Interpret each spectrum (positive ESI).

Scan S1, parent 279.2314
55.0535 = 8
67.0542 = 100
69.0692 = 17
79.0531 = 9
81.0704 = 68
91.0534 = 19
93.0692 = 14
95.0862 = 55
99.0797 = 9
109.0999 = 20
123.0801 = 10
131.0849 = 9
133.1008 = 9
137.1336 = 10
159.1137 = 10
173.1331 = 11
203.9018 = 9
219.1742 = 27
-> Ion formula C18H31O2+; adduct and structure open. Class: Fatty Acyls. (p = 1.00).
Assigned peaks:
- 219.1742 C15H23O+ (C3H8O lost)
- 133.1008 C10H13+ (C8H18O2 lost)
- 131.0849 C10H11+ (C8H20O2 lost)
- 123.0801 C8H11O+ (C10H20O lost)
- 109.0999 C8H13+ (C10H18O2 lost)
- 99.0797 C6H11O+ (C12H20O lost)
- 95.0862 C7H11+ (C11H20O2 lost)
- 93.0692 C7H9+ (C11H22O2 lost)
- 91.0534 C7H7+ (C11H24O2 lost)
- 81.0704 C6H9+ (C12H22O2 lost)
- 79.0531 C6H7+
- 69.0692 C5H9+
- 67.0542 C5H7+
- 55.0535 C4H7+

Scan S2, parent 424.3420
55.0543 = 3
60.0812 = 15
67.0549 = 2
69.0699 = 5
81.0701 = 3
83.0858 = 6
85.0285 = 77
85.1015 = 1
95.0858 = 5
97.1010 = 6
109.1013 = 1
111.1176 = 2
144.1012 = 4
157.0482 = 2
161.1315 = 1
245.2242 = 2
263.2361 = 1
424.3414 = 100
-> Ion formula C25H46NO4+; adduct and structure open. Class: Fatty Acyls. (p = 1.00).
Assigned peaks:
- 424.3414 C25H46NO4+ precursor
- 144.1012 C7H14NO2+
- 97.1010 C7H13+
- 95.0858 C7H11+
- 85.0285 C4H5O2+
- 83.0858 C6H11+
- 69.0699 C5H9+
- 60.0812 C3H10N+

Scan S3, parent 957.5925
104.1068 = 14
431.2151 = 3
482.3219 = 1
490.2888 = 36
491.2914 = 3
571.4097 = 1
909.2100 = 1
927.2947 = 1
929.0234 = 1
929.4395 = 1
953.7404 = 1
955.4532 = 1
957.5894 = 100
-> Ion formula C44H92N2NaO14P2+; adduct and structure open. (p = 0.95).
Assigned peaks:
- 957.5894 C44H92N2NaO14P2+ precursor
- 490.2888 C22H46NNaO7P+
- 104.1068 C5H14NO+

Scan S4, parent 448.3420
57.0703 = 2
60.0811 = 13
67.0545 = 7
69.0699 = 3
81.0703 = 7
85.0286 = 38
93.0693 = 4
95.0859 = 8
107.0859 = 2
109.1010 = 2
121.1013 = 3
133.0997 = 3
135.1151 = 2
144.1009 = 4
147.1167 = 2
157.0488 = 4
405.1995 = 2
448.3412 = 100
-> C27H45NO4, seen as [M+H]+: CAR 20:4. The chain is known only by its carbons and double bonds.
Assigned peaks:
- 448.3412 C27H46NO4+ precursor
- 157.0488 C7H9O4+
- 147.1167 C11H15+
- 144.1009 C7H14NO2+
- 121.1013 C9H13+
- 109.1010 C8H13+
- 107.0859 C8H11+
- 95.0859 C7H11+
- 93.0693 C7H9+
- 85.0286 C4H5O2+
- 81.0703 C6H9+
- 69.0699 C5H9+
- 67.0545 C5H7+
- 60.0811 C3H10N+
- 57.0703 C4H9+

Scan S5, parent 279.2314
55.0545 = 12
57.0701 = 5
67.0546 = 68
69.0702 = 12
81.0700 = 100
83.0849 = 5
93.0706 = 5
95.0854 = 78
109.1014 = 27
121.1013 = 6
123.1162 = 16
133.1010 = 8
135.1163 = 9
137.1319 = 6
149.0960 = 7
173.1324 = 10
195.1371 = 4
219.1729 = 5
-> Ion formula C18H31O2+; adduct and structure open. (p = 1.00).
Assigned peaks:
- 219.1729 C15H23O+ (C3H8O lost)
- 195.1371 C12H19O2+ (C6H12 lost)
- 149.0960 C10H13O+ (C8H18O lost)
- 137.1319 C10H17+ (C8H14O2 lost)
- 135.1163 C10H15+ (C8H16O2 lost)
- 133.1010 C10H13+ (C8H18O2 lost)
- 123.1162 C9H15+ (C9H16O2 lost)
- 121.1013 C9H13+ (C9H18O2 lost)
- 109.1014 C8H13+ (C10H18O2 lost)
- 95.0854 C7H11+ (C11H20O2 lost)
- 93.0706 C7H9+ (C11H22O2 lost)
- 83.0849 C6H11+ (C12H20O2 lost)
- 81.0700 C6H9+ (C12H22O2 lost)
- 69.0702 C5H9+
- 67.0546 C5H7+
- 57.0701 C4H9+
- 55.0545 C4H7+

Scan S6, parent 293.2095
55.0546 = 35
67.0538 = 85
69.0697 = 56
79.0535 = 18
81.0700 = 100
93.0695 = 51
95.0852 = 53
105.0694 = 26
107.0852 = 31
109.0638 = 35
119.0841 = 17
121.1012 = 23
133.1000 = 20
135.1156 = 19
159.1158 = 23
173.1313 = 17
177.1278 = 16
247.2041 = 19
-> Ion formula C18H29O3+; adduct and structure open. Class: Fatty Acyls. (p = 1.00).
Assigned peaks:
- 247.2041 C17H27O+ (CH2O2 lost)
- 177.1278 C12H17O+ (C6H12O2 lost)
- 173.1313 C13H17+ (C5H12O3 lost)
- 159.1158 C12H15+ (C6H14O3 lost)
- 135.1156 C10H15+ (C8H14O3 lost)
- 133.1000 C10H13+ (C8H16O3 lost)
- 121.1012 C9H13+ (C9H16O3 lost)
- 109.0638 C7H9O+ (C11H20O2 lost)
- 107.0852 C8H11+ (C10H18O3 lost)
- 105.0694 C8H9+ (C10H20O3 lost)
- 95.0852 C7H11+ (C11H18O3 lost)
- 93.0695 C7H9+
- 81.0700 C6H9+
- 79.0535 C6H7+
- 69.0697 C5H9+
- 67.0538 C5H7+
- 55.0546 C4H7+

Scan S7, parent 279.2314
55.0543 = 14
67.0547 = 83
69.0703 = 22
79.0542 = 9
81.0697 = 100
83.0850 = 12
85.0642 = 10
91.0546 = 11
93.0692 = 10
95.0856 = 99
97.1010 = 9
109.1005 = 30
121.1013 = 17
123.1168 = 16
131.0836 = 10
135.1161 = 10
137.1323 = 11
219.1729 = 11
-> Ion formula C18H31O2+; adduct and structure open. (p = 1.00).
Assigned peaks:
- 219.1729 C15H23O+ (C3H8O lost)
- 137.1323 C10H17+ (C8H14O2 lost)
- 135.1161 C10H15+ (C8H16O2 lost)
- 123.1168 C9H15+ (C9H16O2 lost)
- 121.1013 C9H13+ (C9H18O2 lost)
- 109.1005 C8H13+ (C10H18O2 lost)
- 97.1010 C7H13+ (C11H18O2 lost)
- 95.0856 C7H11+ (C11H20O2 lost)
- 93.0692 C7H9+ (C11H22O2 lost)
- 91.0546 C7H7+ (C11H24O2 lost)
- 85.0642 C5H9O+ (C13H22O lost)
- 83.0850 C6H11+ (C12H20O2 lost)
- 81.0697 C6H9+ (C12H22O2 lost)
- 79.0542 C6H7+
- 69.0703 C5H9+
- 67.0547 C5H7+
- 55.0543 C4H7+

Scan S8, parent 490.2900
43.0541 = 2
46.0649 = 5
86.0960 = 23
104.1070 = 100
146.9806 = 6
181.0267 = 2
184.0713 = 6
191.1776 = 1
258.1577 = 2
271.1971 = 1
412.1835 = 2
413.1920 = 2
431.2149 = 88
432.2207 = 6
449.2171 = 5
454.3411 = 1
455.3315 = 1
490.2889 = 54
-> Lipid LPC 14:0 (C22H46NO7P, [M+Na]+), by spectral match. The spectrum gives chain length, not branching or attachment site. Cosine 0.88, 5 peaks.
Assigned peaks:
- 490.2889 C22H46NNaO7P+ precursor
- 431.2149 C19H37NaO7P+ (C3H9N lost)
- 146.9806 C2H5NaO4P+
- 104.1070 C5H14NO+
- 86.0960 C5H12N+

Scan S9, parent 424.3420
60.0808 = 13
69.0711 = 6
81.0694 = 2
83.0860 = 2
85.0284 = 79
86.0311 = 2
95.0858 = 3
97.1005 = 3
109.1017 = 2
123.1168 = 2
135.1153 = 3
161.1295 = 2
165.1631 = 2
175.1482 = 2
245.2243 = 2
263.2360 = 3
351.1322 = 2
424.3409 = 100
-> Ion formula C25H46NO4+; adduct and structure open. (p = 1.00).
Assigned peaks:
- 424.3409 C25H46NO4+ precursor
- 85.0284 C4H5O2+
- 60.0808 C3H10N+

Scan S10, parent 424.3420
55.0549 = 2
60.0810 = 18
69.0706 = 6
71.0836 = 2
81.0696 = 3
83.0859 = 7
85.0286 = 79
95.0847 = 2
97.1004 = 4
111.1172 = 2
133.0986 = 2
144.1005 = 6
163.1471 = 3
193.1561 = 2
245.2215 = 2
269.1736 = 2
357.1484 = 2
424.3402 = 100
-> Ion formula C25H46NO4+; adduct and structure open. (p = 1.00).
Assigned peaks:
- 424.3402 C25H46NO4+ precursor
- 97.1004 C7H13+
- 85.0286 C4H5O2+
- 83.0859 C6H11+
- 69.0706 C5H9+
- 60.0810 C3H10N+

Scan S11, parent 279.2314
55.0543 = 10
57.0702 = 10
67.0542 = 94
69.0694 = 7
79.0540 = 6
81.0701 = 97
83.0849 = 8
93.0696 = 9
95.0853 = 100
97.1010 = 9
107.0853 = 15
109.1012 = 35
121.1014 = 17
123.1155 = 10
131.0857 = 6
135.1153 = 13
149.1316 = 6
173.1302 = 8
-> Ion formula C18H31O2+; adduct and structure open. (p = 1.00).
Assigned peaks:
- 149.1316 C11H17+ (C7H14O2 lost)
- 131.0857 C10H11+ (C8H20O2 lost)
- 121.1014 C9H13+ (C9H18O2 lost)
- 109.1012 C8H13+ (C10H18O2 lost)
- 107.0853 C8H11+ (C10H20O2 lost)
- 97.1010 C7H13+ (C11H18O2 lost)
- 95.0853 C7H11+ (C11H20O2 lost)
- 93.0696 C7H9+ (C11H22O2 lost)
- 83.0849 C6H11+ (C12H20O2 lost)
- 81.0701 C6H9+ (C12H22O2 lost)
- 79.0540 C6H7+
- 69.0694 C5H9+
- 67.0542 C5H7+
- 57.0702 C4H9+
- 55.0543 C4H7+

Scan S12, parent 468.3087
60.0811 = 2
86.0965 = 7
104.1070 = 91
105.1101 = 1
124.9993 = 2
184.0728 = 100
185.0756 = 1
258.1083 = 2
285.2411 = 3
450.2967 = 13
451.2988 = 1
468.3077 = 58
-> Lipid: LPC 14:0 (C22H46NO7P, [M+H]+).
Assigned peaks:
- 468.3077 C22H47NO7P+ precursor
- 450.2967 C22H45NO6P+ (H2O lost)
- 184.0728 C5H15NO4P+
- 104.1070 C5H14NO+
- 86.0965 C5H12N+

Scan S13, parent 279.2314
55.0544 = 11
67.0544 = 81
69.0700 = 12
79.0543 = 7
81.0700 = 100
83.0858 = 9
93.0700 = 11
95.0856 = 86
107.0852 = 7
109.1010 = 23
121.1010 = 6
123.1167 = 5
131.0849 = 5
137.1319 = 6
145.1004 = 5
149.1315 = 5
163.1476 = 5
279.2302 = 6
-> Ion formula C18H31O2+; adduct and structure open. (p = 1.00).
Assigned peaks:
- 279.2302 C18H31O2+ precursor
- 163.1476 C12H19+ (C6H12O2 lost)
- 149.1315 C11H17+ (C7H14O2 lost)
- 145.1004 C11H13+ (C7H18O2 lost)
- 137.1319 C10H17+ (C8H14O2 lost)
- 131.0849 C10H11+ (C8H20O2 lost)
- 123.1167 C9H15+ (C9H16O2 lost)
- 121.1010 C9H13+ (C9H18O2 lost)
- 109.1010 C8H13+ (C10H18O2 lost)
- 107.0852 C8H11+ (C10H20O2 lost)
- 95.0856 C7H11+ (C11H20O2 lost)
- 93.0700 C7H9+ (C11H22O2 lost)
- 83.0858 C6H11+ (C12H20O2 lost)
- 81.0700 C6H9+ (C12H22O2 lost)
- 79.0543 C6H7+
- 69.0700 C5H9+
- 67.0544 C5H7+
- 55.0544 C4H7+

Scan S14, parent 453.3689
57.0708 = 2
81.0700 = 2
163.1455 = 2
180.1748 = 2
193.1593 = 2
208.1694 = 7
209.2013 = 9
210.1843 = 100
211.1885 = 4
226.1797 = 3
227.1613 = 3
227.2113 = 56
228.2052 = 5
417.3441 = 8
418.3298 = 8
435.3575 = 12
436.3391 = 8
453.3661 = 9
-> Tentative composition C26H49N2O4+. (p = 0.85).
Assigned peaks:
- 453.3661 C26H49N2O4+ precursor
- 435.3575 C26H47N2O3+ (H2O lost)
- 418.3298 C26H44NO3+ (H2O + NH3 lost)
- 227.2113 C13H27N2O+
- 210.1843 C13H24NO+
- 209.2013 C13H25N2+
- 208.1694 C13H22NO+

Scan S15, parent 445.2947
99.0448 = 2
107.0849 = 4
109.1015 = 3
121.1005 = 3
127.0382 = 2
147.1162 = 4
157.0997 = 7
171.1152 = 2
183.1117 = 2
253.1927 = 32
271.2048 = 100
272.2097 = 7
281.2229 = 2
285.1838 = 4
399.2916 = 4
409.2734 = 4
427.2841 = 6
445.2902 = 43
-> Likely formula C27H40O5 ([M+H]+, ion C27H41O5+). Class: Steroids and steroid derivatives. (p = 0.96).
Assigned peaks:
- 445.2902 C27H41O5+ precursor
- 427.2841 C27H39O4+ (H2O lost)
- 409.2734 C27H37O3+ (2 H2O lost)
- 271.2048 C19H27O+ (C8H14O4 lost)
- 107.0849 C8H11+

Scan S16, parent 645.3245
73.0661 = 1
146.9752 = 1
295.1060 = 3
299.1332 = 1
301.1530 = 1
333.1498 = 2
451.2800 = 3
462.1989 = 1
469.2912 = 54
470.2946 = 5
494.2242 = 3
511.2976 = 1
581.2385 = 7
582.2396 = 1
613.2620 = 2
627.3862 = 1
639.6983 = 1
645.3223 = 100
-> Likely formula C33H50O11 ([M+Na]+, ion C33H50NaO11+). (p = 0.95).
Assigned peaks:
- 645.3223 C33H50NaO11+ precursor
- 469.2912 C27H42NaO5+ (C6H8O6 lost)
- 451.2800 C27H40NaO4+ (C6H10O7 lost)

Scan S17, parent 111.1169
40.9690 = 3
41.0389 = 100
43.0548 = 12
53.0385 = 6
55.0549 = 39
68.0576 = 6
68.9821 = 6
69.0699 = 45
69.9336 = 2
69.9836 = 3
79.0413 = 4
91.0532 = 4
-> Ion formula C8H15+; adduct and structure open. (p = 1.00).
Assigned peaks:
- 69.0699 C5H9+ (C3H6 lost)
- 55.0549 C4H7+ (C4H8 lost)
- 53.0385 C4H5+ (C4H10 lost)
- 43.0548 C3H7+ (C5H8 lost)
- 41.0389 C3H5+ (C5H10 lost)

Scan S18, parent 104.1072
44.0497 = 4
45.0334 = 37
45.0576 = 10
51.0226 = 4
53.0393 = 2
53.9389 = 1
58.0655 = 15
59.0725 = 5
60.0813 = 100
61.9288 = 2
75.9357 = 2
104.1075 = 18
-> Level 2: Choline | C5H14NO | [M]+ | C[N+](C)(C)CCO. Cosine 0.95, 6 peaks.
Assigned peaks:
- 104.1075 C5H14NO+ precursor
- 60.0813 C3H10N+ protonated trimethylamine
- 58.0655 C3H8N+ dimethyliminium
- 45.0334 C2H5O+ (C3H9N lost)
- 44.0497 C2H6N+ (C3H8O lost)

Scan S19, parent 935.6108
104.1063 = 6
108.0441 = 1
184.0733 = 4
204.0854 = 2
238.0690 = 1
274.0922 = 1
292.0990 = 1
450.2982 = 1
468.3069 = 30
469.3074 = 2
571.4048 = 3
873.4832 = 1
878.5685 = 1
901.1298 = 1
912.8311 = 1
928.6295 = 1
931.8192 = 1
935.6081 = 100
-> Ion formula C44H93N2O14P2+; adduct and structure open. (p = 0.98).
Assigned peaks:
- 935.6081 C44H93N2O14P2+ precursor
- 468.3069 C22H47NO7P+
- 204.0854 C8H14NO5+
- 184.0733 C5H15NO4P+
- 104.1063 C5H14NO+

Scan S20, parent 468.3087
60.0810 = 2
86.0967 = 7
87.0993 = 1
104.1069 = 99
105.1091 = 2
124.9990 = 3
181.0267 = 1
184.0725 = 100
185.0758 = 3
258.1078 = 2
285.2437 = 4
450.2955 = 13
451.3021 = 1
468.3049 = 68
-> LPC 14:0, C22H46NO7P, [M+H]+; lysophosphatidylcholine by its class-specific fragments. The spectrum gives chain length, not branching or attachment site.
Assigned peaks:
- 468.3049 C22H47NO7P+ precursor
- 450.2955 C22H45NO6P+ (H2O lost)
- 184.0725 C5H15NO4P+
- 104.1069 C5H14NO+
- 86.0967 C5H12N+

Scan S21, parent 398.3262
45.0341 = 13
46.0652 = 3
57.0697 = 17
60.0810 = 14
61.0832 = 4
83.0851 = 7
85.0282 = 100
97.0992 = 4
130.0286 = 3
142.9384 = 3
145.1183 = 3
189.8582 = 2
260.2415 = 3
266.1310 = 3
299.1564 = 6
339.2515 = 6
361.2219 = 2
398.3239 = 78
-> Level 3: CAR 16:1 | C23H43NO4 | [M+H]+. Double-bond position and branching are not determined.
Assigned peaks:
- 398.3239 C23H44NO4+ precursor
- 339.2515 C20H35O4+ (C3H9N lost)
- 85.0282 C4H5O2+
- 83.0851 C6H11+
- 60.0810 C3H10N+
- 57.0697 C4H9+
- 45.0341 C2H5O+

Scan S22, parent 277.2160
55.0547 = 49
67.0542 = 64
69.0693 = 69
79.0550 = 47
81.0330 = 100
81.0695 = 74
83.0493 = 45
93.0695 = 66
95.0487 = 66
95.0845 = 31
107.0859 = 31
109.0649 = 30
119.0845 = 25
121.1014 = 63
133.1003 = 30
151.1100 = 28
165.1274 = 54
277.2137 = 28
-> Ion formula C18H29O2+; adduct and structure open. (p = 1.00).
Assigned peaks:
- 277.2137 C18H29O2+ precursor
- 165.1274 C11H17O+ (C7H12O lost)
- 133.1003 C10H13+ (C8H16O2 lost)
- 121.1014 C9H13+ (C9H16O2 lost)
- 119.0845 C9H11+ (C9H18O2 lost)
- 109.0649 C7H9O+ (C11H20O lost)
- 107.0859 C8H11+ (C10H18O2 lost)
- 95.0845 C7H11+ (C11H18O2 lost)
- 95.0487 C6H7O+ (C12H22O lost)
- 93.0695 C7H9+ (C11H20O2 lost)
- 83.0493 C5H7O+ (C13H22O lost)
- 81.0695 C6H9+ (C12H20O2 lost)
- 81.0330 C5H5O+ (C13H24O lost)
- 79.0550 C6H7+ (C12H22O2 lost)
- 69.0693 C5H9+
- 67.0542 C5H7+
- 55.0547 C4H7+

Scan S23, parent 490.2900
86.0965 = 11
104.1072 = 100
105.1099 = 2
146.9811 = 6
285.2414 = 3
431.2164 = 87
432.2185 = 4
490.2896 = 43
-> [M+Na]+ of LPC 14:0, C22H46NO7P; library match, given at the level the spectrum supports. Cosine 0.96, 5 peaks.
Assigned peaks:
- 490.2896 C22H46NNaO7P+ precursor
- 431.2164 C19H37NaO7P+ (C3H9N lost)
- 285.2414 C17H33O3+
- 146.9811 C2H5NaO4P+
- 104.1072 C5H14NO+
- 86.0965 C5H12N+

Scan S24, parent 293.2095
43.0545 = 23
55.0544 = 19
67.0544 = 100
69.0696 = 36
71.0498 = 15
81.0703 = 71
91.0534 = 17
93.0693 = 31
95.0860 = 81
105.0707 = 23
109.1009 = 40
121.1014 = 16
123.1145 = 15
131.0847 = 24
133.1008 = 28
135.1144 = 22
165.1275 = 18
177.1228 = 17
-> Precursor ion composition C18H29O3+; no structure assigned.
Assigned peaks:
- 165.1275 C11H17O+ (C7H12O2 lost)
- 133.1008 C10H13+ (C8H16O3 lost)
- 131.0847 C10H11+ (C8H18O3 lost)
- 121.1014 C9H13+ (C9H16O3 lost)
- 109.1009 C8H13+ (C10H16O3 lost)
- 95.0860 C7H11+ (C11H18O3 lost)
- 93.0693 C7H9+
- 91.0534 C7H7+
- 81.0703 C6H9+
- 71.0498 C4H7O+
- 69.0696 C5H9+
- 67.0544 C5H7+
- 55.0544 C4H7+
- 43.0545 C3H7+

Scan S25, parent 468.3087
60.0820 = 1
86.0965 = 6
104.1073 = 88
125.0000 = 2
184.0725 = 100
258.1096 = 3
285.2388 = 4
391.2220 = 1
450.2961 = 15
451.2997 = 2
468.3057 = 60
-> [M+H]+ of LPC 14:0, C22H46NO7P (rule-based lipid annotation). Branching and the place of the chain on the backbone are not determined.
Assigned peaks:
- 468.3057 C22H47NO7P+ precursor
- 450.2961 C22H45NO6P+ (H2O lost)
- 184.0725 C5H15NO4P+
- 104.1073 C5H14NO+
- 86.0965 C5H12N+

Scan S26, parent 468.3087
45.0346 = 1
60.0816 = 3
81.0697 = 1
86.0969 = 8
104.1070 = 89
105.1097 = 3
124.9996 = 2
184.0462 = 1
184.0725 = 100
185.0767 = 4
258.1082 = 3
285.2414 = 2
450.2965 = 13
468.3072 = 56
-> Fragments are those of a lysophosphatidylcholine. Mass fits LPC 14:0, C22H46NO7P, as [M+H]+. Branching and the place of the chain on the backbone are not determined.
Assigned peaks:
- 468.3072 C22H47NO7P+ precursor
- 450.2965 C22H45NO6P+ (H2O lost)
- 184.0725 C5H15NO4P+
- 104.1070 C5H14NO+
- 86.0969 C5H12N+

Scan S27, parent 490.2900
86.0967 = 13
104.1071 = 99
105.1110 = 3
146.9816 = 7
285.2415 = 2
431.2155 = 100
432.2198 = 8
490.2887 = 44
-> C22H46NO7P, seen as [M+Na]+: LPC 14:0. Branching and the place of the chain on the backbone are not determined. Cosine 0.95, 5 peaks.
Assigned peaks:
- 490.2887 C22H46NNaO7P+ precursor
- 431.2155 C19H37NaO7P+ (C3H9N lost)
- 285.2415 C17H33O3+
- 146.9816 C2H5NaO4P+
- 104.1071 C5H14NO+
- 86.0967 C5H12N+

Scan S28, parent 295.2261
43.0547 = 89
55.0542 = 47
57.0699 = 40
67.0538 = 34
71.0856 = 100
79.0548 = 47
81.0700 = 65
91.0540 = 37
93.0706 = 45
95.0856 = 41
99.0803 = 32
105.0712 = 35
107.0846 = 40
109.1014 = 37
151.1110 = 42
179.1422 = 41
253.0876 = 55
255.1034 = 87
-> Ion formula C18H31O3+; adduct and structure open. (p = 1.00).
Assigned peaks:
- 179.1422 C12H19O+ (C6H12O2 lost)
- 151.1110 C10H15O+ (C8H16O2 lost)
- 109.1014 C8H13+ (C10H18O3 lost)
- 107.0846 C8H11+ (C10H20O3 lost)
- 99.0803 C6H11O+ (C12H20O2 lost)
- 95.0856 C7H11+
- 93.0706 C7H9+
- 91.0540 C7H7+
- 81.0700 C6H9+
- 79.0548 C6H7+
- 71.0856 C5H11+
- 67.0538 C5H7+
- 57.0699 C4H9+
- 55.0542 C4H7+
- 43.0547 C3H7+

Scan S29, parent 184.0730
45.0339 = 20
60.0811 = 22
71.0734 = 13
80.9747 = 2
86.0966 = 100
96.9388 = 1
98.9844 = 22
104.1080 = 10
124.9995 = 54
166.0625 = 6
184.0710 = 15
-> Ion formula C5H15NO4P+; adduct and structure open. (p = 1.00).
Assigned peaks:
- 184.0710 C5H15NO4P+ precursor
- 166.0625 C5H13NO3P+ (H2O lost)
- 124.9995 C2H6O4P+ (C3H9N lost)
- 98.9844 H4O4P+ (C5H11N lost)
- 86.0966 C5H12N+ (H3PO4 lost)
- 60.0811 C3H10N+ (C2H5O4P lost)
- 45.0339 C2H5O+ (C3H10NO3P lost)

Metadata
Organism: Homo sapiens
Acquired on: 6545 Q-TOF LC/MS
Study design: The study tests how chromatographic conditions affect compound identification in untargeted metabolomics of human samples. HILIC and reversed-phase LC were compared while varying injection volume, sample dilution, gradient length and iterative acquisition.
Study: Metabolomics Workbench ST001753 - GNPS Modifying Chromatography Conditions for Improved Unknown Feature Identification in Untargeted Metabolomics
Accession: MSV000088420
